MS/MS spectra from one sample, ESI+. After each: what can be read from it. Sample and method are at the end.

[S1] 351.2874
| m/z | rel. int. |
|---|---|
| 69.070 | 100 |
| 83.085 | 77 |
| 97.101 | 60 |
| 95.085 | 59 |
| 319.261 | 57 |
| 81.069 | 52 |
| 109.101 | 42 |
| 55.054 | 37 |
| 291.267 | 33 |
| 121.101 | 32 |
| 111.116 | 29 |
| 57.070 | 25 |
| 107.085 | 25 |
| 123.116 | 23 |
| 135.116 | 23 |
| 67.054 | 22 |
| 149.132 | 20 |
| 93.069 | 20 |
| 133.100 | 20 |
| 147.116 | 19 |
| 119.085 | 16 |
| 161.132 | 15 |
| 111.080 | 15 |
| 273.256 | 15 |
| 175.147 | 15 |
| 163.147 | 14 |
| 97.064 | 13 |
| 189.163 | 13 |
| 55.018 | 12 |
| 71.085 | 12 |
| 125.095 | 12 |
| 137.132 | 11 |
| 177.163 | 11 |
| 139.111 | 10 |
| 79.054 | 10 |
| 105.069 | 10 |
The ion is C22H39O3+. It comes off at 11.3 min.

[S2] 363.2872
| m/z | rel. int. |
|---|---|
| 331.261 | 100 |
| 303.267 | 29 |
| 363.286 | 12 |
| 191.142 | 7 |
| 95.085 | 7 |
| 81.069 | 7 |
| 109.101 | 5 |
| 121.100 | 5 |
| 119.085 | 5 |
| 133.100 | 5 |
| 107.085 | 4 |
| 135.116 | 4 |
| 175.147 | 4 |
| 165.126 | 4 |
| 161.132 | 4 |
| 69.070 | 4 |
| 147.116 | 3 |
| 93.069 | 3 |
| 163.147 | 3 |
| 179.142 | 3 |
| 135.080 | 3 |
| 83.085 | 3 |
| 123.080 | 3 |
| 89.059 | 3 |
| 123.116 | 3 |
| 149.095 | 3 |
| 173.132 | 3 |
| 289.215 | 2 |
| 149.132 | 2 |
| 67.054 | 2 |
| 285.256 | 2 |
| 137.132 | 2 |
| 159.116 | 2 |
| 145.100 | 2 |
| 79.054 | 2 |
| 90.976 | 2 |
The ion is C23H39O3+. It comes off at 11.2 min.

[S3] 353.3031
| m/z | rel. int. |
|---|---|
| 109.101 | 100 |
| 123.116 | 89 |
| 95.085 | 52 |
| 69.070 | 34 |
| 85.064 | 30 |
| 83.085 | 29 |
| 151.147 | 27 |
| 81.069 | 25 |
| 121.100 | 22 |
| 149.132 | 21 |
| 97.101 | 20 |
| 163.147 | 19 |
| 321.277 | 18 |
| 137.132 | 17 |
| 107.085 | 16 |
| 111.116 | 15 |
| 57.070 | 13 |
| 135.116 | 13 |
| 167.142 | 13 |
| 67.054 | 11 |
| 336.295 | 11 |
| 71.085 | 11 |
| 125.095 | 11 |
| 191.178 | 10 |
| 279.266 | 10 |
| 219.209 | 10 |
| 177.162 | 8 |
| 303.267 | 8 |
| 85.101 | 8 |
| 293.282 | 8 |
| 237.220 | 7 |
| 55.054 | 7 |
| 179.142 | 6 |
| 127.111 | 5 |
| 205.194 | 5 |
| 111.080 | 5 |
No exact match. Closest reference: MG 16:1 ([M+H-H2O]+ 311.2581), shifted by +42.0470 (+C3H6). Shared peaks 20, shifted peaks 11. Ion formula C22H41O3+. Suggests C3H6 more (longer chain). The scaffold is a hypothesis. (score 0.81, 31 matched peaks). It comes off at 11.3 min.

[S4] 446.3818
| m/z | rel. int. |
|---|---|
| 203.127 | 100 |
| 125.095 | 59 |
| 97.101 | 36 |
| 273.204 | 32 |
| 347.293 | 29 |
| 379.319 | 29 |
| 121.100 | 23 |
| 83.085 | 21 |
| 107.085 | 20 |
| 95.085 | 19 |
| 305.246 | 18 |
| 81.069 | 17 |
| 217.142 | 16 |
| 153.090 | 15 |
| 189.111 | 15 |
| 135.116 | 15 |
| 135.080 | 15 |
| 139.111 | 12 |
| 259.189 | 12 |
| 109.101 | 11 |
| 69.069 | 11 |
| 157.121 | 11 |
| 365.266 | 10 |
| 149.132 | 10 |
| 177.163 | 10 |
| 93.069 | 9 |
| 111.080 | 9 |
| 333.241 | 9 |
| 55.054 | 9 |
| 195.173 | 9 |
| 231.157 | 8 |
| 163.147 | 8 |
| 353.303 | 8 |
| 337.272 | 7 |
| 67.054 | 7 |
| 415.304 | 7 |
Ion C25H52NO5+, likely [M+NH4]+ of C25H48O5; structure open. It comes off at 11.3 min.

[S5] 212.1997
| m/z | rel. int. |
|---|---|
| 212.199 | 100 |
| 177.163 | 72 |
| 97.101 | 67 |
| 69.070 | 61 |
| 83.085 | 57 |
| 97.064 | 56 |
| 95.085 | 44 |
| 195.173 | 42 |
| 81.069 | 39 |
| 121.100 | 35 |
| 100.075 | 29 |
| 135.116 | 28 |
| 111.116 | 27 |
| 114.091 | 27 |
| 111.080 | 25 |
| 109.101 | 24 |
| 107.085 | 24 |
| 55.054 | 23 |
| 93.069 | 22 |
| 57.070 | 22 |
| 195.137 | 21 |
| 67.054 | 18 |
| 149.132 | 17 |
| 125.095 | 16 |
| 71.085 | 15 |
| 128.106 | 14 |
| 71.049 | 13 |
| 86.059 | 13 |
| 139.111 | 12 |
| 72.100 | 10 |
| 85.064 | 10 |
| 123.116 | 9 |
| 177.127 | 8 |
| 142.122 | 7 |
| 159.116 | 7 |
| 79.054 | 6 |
The ion is C13H26NO+. It comes off at 11.2 min.

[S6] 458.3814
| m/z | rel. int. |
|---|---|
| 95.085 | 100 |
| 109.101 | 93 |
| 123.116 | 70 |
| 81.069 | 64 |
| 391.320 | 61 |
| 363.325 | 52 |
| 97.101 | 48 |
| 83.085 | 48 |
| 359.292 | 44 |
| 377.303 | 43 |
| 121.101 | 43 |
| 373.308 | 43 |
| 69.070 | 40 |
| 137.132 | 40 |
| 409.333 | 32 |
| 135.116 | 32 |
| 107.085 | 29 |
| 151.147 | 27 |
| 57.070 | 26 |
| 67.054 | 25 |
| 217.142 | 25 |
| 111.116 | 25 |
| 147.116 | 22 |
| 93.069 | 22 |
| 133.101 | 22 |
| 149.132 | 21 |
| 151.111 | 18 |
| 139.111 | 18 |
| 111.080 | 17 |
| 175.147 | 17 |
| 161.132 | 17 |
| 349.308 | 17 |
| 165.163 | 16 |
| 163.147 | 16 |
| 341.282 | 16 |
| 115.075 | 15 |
Ion C26H52NO5+, likely [M+NH4]+ of C26H48O5; structure open. It comes off at 11.3 min.

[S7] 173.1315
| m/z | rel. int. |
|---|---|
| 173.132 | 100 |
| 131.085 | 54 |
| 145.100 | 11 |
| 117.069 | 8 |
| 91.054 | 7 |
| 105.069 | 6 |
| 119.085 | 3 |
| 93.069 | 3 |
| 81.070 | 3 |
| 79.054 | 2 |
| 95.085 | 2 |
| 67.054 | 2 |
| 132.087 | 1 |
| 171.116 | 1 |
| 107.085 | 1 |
The ion is C13H17+. It comes off at 11.3 min.

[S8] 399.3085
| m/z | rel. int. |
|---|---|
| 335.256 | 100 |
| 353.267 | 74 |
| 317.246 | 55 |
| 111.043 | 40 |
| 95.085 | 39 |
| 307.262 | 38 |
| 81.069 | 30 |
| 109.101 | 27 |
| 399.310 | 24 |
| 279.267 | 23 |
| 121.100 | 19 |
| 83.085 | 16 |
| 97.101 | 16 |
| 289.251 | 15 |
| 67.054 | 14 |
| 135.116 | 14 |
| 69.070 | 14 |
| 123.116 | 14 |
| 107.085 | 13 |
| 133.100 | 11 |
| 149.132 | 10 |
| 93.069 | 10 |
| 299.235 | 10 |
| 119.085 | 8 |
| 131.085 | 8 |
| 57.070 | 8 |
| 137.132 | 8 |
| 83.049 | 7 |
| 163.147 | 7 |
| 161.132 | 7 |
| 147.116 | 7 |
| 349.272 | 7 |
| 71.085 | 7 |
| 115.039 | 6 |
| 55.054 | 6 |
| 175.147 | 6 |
Ion C23H43O5+, likely [M+H]+ of C23H42O5; structure open. It comes off at 11.3 min.
Possible structures for C23H42O5 [M+H]+ (probability): 43% CCCCCCCCCCCCCCCC1(OC)C=CC(CC(=O)OC)OO1 | 57% other

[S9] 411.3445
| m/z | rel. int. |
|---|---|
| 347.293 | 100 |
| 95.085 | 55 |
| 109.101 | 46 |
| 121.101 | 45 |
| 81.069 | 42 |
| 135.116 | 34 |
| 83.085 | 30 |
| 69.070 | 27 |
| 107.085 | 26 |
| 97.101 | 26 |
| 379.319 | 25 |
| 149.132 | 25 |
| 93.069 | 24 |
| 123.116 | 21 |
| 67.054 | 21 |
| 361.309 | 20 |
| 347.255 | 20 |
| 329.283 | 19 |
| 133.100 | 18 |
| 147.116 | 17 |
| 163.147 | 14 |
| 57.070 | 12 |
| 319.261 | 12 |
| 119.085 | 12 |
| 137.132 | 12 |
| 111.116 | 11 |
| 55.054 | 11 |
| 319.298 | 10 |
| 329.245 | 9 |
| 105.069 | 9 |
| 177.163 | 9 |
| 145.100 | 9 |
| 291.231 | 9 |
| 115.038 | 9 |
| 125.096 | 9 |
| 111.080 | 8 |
Ion C25H47O4+, likely [M+H]+ of C25H46O4; structure open. Class: Fatty Acyls. It comes off at 11.4 min.
Possible structures for C25H46O4 [M+H]+ (probability): 14% COC(=O)CCCCCCCCCC=CCCCCCCCCCCC(=O)OC (in silico) | 86% other

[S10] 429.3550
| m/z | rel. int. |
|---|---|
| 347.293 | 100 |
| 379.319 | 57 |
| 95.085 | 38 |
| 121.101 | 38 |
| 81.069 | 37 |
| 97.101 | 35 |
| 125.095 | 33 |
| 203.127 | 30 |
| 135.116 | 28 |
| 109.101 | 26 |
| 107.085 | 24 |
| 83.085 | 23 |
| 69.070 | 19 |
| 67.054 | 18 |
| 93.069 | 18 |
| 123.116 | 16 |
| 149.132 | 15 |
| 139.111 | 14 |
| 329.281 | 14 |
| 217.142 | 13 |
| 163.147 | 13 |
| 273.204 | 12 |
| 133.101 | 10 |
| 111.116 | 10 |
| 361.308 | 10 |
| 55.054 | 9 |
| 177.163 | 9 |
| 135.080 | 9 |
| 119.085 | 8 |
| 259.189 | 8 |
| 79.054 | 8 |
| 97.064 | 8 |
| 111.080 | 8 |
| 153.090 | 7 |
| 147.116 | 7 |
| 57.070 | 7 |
Ion C25H49O5+, likely [M+H]+ of C25H48O5; structure open. Class: Fatty Acyls. It comes off at 11.3 min.

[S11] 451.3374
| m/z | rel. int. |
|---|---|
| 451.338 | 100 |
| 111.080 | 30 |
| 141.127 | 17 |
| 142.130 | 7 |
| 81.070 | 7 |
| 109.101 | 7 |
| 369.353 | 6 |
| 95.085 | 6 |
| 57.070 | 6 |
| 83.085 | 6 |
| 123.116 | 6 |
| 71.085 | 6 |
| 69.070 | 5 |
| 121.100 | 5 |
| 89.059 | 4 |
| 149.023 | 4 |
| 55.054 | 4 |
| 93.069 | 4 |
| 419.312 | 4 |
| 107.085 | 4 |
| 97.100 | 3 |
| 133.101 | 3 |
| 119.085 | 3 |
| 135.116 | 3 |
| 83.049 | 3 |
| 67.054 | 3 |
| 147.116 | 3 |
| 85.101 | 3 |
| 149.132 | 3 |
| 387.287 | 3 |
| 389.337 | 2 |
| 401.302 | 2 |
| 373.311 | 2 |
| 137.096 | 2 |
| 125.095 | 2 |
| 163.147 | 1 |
Ion C25H48NaO5+, likely [M+Na]+ of C25H48O5; structure open. Class: Fatty Acyls. This ion alone may not settle the call. It comes off at 11.3 min.

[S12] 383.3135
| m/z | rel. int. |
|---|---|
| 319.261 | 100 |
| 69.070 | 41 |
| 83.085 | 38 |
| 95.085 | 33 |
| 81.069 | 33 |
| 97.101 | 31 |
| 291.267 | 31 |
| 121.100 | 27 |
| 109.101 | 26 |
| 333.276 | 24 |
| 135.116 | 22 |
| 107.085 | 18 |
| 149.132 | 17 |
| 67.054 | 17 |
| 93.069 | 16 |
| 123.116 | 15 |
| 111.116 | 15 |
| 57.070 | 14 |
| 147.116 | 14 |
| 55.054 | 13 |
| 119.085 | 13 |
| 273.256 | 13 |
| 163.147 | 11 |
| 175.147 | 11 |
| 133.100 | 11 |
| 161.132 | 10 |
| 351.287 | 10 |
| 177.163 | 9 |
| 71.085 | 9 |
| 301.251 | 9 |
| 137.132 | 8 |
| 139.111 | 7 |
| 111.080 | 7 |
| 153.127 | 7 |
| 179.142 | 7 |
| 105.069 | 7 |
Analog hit: FA 18:1;O methyl ester | [M+H-H2O]+ | delta +88.0524 | +C4H8O2. (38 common, 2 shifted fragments) That gives C23H43O4+. Treat the relationship as a lead only. It comes off at 11.3 min.

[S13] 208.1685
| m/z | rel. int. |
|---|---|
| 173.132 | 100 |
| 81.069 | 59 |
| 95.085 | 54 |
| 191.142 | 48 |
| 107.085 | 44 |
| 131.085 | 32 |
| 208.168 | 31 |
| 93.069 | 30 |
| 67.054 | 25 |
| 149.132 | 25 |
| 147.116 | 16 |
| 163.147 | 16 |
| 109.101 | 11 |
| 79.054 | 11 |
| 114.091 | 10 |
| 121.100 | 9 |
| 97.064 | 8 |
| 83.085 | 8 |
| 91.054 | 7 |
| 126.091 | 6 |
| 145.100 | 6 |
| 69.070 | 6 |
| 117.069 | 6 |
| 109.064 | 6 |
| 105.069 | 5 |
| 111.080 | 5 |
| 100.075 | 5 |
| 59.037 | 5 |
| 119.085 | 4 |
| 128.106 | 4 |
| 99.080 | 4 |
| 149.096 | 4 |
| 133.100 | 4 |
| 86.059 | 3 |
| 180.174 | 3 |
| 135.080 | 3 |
The ion is C13H22NO+. It comes off at 11.3 min.

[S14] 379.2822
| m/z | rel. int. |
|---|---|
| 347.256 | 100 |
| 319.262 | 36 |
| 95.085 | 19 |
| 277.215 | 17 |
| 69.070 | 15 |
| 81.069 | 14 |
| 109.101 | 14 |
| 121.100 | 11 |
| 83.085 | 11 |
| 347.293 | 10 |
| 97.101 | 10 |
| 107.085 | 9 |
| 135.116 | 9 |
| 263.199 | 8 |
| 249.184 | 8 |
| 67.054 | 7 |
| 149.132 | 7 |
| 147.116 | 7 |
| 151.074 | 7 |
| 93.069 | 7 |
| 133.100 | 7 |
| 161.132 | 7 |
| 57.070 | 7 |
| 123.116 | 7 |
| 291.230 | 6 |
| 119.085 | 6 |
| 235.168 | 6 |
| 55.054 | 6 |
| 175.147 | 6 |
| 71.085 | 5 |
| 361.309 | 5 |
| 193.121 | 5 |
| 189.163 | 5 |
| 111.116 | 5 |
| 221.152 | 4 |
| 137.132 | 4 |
The ion is C23H39O4+. It comes off at 11.2 min.

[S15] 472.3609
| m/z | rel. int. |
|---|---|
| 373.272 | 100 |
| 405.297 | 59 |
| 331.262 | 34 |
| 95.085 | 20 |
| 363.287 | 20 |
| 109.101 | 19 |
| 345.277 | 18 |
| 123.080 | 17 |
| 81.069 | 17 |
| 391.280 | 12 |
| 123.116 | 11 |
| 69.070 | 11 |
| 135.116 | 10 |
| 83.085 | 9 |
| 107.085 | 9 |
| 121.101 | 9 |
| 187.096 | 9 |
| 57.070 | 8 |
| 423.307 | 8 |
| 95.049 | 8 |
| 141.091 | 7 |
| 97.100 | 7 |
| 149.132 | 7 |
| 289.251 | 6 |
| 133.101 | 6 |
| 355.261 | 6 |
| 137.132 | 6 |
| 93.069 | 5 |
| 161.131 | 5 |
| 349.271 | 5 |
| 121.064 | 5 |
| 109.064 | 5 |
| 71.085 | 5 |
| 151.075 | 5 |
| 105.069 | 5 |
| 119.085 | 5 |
Ion C26H50NO6+, likely [M+NH4]+ of C26H46O6; structure open. It comes off at 11.2 min.

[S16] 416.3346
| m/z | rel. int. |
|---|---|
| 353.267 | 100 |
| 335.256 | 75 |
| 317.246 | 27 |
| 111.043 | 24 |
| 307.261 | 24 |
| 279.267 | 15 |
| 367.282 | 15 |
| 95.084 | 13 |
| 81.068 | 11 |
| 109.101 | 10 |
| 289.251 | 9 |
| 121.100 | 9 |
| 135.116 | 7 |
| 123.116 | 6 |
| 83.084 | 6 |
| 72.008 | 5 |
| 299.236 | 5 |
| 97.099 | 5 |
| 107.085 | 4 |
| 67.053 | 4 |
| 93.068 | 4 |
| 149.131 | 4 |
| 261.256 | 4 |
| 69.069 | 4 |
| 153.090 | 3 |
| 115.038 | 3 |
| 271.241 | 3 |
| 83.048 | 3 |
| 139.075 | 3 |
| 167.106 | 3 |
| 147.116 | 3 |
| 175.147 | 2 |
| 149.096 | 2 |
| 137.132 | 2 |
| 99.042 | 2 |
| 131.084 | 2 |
Ion C23H46NO5+, likely [M+NH4]+ of C23H42O5; structure open. It comes off at 11.3 min.

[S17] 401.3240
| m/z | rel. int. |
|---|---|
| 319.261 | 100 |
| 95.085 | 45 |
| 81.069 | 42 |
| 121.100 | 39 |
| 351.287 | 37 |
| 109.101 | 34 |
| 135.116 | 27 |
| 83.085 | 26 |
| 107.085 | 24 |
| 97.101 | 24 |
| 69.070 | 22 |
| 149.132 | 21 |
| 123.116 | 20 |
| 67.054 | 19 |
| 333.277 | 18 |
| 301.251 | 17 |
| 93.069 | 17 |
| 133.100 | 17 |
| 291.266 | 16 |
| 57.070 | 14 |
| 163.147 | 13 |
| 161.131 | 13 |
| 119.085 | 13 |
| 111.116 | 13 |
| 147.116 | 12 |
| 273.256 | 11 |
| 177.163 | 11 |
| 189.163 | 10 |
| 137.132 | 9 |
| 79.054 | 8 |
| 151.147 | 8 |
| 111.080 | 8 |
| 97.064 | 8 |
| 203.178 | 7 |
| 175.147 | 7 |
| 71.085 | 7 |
Ion C23H45O5+, likely [M+H]+ of C23H44O5; structure open. It comes off at 11.2 min.

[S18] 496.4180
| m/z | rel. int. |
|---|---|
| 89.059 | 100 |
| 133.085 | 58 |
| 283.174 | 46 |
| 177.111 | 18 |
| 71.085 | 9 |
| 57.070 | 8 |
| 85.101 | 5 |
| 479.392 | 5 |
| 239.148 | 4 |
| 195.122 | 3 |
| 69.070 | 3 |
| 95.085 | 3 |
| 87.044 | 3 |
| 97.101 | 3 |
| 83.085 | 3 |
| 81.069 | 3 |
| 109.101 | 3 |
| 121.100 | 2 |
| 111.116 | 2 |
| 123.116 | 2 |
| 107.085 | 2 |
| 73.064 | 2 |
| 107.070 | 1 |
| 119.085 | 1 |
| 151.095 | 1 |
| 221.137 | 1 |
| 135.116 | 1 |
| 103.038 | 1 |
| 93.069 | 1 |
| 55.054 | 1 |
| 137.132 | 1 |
Ion C26H58NO7+, likely [M+NH4]+ of C26H54O7; structure open. Class: Organooxygen compounds. It comes off at 11.3 min.
Possible structures for C26H54O7 [M+NH4]+ (probability): 30% 3,6,9,12,15,18-Hexaoxadotriacontan-1-ol, CCCCCCCCCCCCCCOCCOCCOCCOCCOCCOCCO | 7% CCCCCCCCCCCCC(C)OCCOCCOCCOCCOCCOCCO (in silico) | 63% other

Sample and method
Listed for the study as a whole: environmental samples, Synechococcus
MS platform: Q Exactive Plus
Preparation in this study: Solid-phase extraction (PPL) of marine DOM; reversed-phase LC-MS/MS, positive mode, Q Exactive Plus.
Run details: method: positive mode MS2, Q Exactive Plus; material: marine dissolved organic matter
Project: DOM Inter-Laboratory-LCMS-2021-Lab030
